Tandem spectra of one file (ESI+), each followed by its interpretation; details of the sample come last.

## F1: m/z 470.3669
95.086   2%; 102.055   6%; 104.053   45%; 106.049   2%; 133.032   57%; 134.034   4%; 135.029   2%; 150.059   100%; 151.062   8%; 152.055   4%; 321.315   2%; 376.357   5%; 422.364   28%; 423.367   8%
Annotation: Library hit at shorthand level: FA 22:1 amide of methionine | C27H51NO3S | [M+H]+. (N-acyl amide). It comes off at 580 s.

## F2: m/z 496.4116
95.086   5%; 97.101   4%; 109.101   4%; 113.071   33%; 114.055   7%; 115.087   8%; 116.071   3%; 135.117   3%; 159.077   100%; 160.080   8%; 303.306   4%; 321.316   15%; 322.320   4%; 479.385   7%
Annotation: The ion is C28H54N3O4+. Class: Carboxylic acids and derivatives. It comes off at 529 s.

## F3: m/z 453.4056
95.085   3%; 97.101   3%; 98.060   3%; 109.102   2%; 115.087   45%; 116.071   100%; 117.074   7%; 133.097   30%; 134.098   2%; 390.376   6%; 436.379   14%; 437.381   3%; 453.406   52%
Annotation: Likely formula C27H52N2O3 ([M+H]+, ion C27H53N2O3+). Class: Carboxylic acids and derivatives. It comes off at 481 s.

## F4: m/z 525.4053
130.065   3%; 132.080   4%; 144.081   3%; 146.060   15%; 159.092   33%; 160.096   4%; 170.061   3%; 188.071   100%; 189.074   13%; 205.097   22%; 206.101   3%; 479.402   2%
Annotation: The ion is C33H53N2O3+. Class: Carboxylic acids and derivatives. It comes off at 576 s.

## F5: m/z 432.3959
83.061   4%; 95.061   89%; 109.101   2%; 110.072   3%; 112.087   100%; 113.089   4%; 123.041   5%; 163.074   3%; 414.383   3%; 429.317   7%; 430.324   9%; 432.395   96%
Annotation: Likely formula C27H49N3O ([M+H]+, ion C27H50N3O+). Class: Fatty Acyls. It comes off at 560 s.
Possible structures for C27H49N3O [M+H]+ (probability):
  CCCCCCCCCCC=CCCCCCCCCCC(=O)NCCc1ncc[nH]1 (in silico) 9%
  none of these 91%

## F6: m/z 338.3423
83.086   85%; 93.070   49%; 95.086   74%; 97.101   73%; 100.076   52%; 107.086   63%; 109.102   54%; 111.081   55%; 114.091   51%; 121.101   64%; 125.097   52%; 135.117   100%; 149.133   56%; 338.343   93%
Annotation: The ion is C22H44NO+. Class: Fatty Acyls. It comes off at 596 s.

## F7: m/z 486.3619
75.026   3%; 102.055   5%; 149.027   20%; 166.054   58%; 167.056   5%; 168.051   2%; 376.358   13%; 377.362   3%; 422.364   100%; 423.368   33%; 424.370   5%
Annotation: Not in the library, but it fragments like FA 22:1 amide of methionine offset by +15.9949 = +O. Ion C27H52NO4S+, neutral C27H51NO4S. The formula is firmer than the structure. It comes off at 538 s.

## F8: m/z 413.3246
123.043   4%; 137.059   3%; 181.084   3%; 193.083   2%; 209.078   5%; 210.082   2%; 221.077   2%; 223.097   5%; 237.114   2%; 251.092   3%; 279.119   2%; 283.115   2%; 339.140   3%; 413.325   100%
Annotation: Not annotated. It comes off at 627 s.

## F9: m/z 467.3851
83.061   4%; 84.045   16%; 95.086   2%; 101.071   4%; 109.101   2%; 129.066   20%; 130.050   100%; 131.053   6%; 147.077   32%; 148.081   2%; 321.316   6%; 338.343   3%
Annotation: The ion is C27H51N2O4+. Class: Carboxylic acids and derivatives. It comes off at 532 s.

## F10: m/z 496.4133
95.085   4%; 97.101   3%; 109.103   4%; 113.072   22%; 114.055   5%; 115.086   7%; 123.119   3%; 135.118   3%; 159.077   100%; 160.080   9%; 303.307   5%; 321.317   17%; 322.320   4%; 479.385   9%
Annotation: The ion is C28H54N3O4+. Class: Carboxylic acids and derivatives. It comes off at 526 s.

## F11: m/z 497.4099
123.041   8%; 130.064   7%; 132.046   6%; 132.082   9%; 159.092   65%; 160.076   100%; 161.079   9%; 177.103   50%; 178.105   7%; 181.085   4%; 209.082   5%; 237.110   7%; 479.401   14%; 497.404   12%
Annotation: Likely formula C32H52N2O2 ([M+H]+, ion C32H53N2O2+). Class: Indoles and derivatives. It comes off at 608 s.

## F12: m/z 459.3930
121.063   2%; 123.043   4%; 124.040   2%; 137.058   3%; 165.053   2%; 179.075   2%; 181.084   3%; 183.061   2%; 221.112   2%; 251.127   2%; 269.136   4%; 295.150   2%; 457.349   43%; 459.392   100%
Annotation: Unknown. It comes off at 574 s.

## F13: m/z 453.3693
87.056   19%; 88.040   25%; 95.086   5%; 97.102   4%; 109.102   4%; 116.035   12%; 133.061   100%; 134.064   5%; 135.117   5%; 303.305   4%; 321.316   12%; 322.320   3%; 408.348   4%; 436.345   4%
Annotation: The ion is C26H49N2O4+. It comes off at 534 s.

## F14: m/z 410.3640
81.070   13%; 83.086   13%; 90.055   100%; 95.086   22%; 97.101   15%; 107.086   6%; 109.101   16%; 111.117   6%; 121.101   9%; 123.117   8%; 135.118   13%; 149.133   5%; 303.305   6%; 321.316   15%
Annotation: The ion is C25H48NO3+. Class: Carboxylic acids and derivatives. It comes off at 571 s.

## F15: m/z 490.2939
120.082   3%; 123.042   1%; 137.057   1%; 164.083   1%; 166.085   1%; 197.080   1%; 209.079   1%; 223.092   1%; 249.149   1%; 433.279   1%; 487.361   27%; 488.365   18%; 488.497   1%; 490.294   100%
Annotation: No confident match or formula. It comes off at 616 s.

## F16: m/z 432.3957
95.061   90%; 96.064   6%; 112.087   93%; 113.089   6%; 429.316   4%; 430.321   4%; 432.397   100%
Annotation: Likely formula C27H49N3O ([M+H]+, ion C27H50N3O+). It comes off at 531 s.
Possible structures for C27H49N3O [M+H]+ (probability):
  CCCCCCCCCCC=CCCCCCCCCCC(=O)NCCc1ncc[nH]1 (in silico) 9%
  none of these 91%

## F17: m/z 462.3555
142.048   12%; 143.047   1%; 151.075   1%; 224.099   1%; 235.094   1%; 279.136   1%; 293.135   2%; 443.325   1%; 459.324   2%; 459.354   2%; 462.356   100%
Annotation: Likely formula C26H49NO4 ([M+Na]+, ion C26H49NNaO4+). Class: Carboxylic acids and derivatives. Another ion of the same compound would help confirm this. It comes off at 549 s.

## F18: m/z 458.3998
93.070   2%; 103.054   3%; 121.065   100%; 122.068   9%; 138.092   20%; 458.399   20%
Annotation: The ion is C30H52NO2+. It comes off at 588 s.

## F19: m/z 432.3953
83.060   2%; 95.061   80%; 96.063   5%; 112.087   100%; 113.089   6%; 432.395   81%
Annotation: Likely formula C27H49N3O ([M+H]+, ion C27H50N3O+). Class: Fatty Acyls. It comes off at 498 s.
Possible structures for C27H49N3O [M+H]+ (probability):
  CCCCCCCCCCC=CCCCCCCCCCC(=O)NCCc1ncc[nH]1 (in silico) 9%
  none of these 91%

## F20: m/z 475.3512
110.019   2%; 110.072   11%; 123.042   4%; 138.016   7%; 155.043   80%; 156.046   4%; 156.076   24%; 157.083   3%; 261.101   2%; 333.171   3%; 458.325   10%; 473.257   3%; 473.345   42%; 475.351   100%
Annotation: Likely formula C26H48N2O4 ([M+Na]+, ion C26H48N2NaO4+). Class: Carboxylic acids and derivatives. It comes off at 537 s.

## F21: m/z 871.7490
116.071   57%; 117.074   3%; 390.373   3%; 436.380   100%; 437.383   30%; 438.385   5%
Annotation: Unassigned. It comes off at 592 s.

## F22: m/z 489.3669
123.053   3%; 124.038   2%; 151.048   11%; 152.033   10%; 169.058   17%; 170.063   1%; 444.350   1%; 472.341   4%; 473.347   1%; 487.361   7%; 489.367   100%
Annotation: Likely formula C27H50N2O4 ([M+Na]+, ion C27H50N2NaO4+). Class: Carboxylic acids and derivatives. It comes off at 532 s.

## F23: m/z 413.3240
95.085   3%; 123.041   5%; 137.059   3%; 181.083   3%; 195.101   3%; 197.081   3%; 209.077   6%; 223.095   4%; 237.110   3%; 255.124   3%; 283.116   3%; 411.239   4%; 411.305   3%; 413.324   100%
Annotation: No annotation. It comes off at 623 s.

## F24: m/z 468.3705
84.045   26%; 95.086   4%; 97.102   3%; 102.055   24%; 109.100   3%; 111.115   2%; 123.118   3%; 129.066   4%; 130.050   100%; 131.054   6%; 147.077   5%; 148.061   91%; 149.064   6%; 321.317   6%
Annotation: Likely formula C27H49NO5 ([M+H]+, ion C27H50NO5+). Class: Carboxylic acids and derivatives. It comes off at 539 s.

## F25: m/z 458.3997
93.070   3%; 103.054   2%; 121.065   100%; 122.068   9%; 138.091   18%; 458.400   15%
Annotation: The ion is C30H52NO2+. Class: Phenols. It comes off at 590 s.

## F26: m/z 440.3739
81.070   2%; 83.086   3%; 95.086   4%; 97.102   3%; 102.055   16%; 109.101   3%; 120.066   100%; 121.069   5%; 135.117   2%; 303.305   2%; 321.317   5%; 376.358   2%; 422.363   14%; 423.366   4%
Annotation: The ion is C26H50NO4+. It comes off at 548 s.

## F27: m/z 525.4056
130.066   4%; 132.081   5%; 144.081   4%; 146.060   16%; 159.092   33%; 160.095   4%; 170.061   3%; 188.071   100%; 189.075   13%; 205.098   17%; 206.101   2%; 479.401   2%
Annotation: The ion is C33H53N2O3+. Class: Carboxylic acids and derivatives. It comes off at 579 s.

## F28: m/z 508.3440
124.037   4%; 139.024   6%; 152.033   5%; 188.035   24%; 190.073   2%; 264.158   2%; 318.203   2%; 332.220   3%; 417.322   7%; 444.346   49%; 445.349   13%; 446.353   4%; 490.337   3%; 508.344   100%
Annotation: Likely formula C27H51NO4S ([M+Na]+, ion C27H51NNaO4S+). Another ion of the same compound would help confirm this. It comes off at 539 s.

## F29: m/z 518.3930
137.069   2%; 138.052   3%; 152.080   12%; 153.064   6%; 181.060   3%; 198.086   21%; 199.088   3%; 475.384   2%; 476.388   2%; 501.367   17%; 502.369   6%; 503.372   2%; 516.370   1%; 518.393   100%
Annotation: Likely formula C28H53N3O4 ([M+Na]+, ion C28H53N3NaO4+). It comes off at 527 s.

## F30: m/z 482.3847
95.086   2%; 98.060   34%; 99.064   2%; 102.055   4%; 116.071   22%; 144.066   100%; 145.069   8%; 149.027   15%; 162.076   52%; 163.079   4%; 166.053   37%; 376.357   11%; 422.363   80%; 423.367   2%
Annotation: The ion is C28H52NO5+. Class: Fatty Acyls. It comes off at 542 s.

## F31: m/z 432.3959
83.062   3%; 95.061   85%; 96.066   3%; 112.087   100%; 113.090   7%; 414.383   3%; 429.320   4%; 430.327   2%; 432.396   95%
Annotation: Likely formula C27H49N3O ([M+H]+, ion C27H50N3O+). Class: Fatty Acyls. It comes off at 530 s.
Possible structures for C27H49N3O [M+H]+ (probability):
  CCCCCCCCCCC=CCCCCCCCCCC(=O)NCCc1ncc[nH]1 (in silico) 9%
  none of these 91%

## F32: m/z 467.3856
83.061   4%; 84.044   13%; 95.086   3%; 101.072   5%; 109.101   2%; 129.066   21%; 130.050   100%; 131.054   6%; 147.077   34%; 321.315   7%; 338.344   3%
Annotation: The ion is C27H51N2O4+. It comes off at 531 s.

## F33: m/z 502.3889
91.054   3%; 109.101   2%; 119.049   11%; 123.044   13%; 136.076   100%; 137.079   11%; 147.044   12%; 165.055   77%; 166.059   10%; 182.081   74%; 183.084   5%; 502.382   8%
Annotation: The ion is C31H52NO4+. Class: Carboxylic acids and derivatives. It comes off at 553 s.

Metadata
Acquired on: maXis
Preparation in this study: Fatty acids chemically coupled to amines; crude mixtures analysed by LC-MS/MS on a Bruker maXis Q-ToF in positive mode, Kinetex polar C18 column, water/acetonitrile with 0.1% formic acid gradient.
Run type: standard
Method: LC-MS/MS positive mode, maXis Q-ToF
Material: synthetic N-acyl amide mixture from C22:1 fatty acid
Study: Synthetic mixtures of acyl amides
Tags: acyl amides, lipid
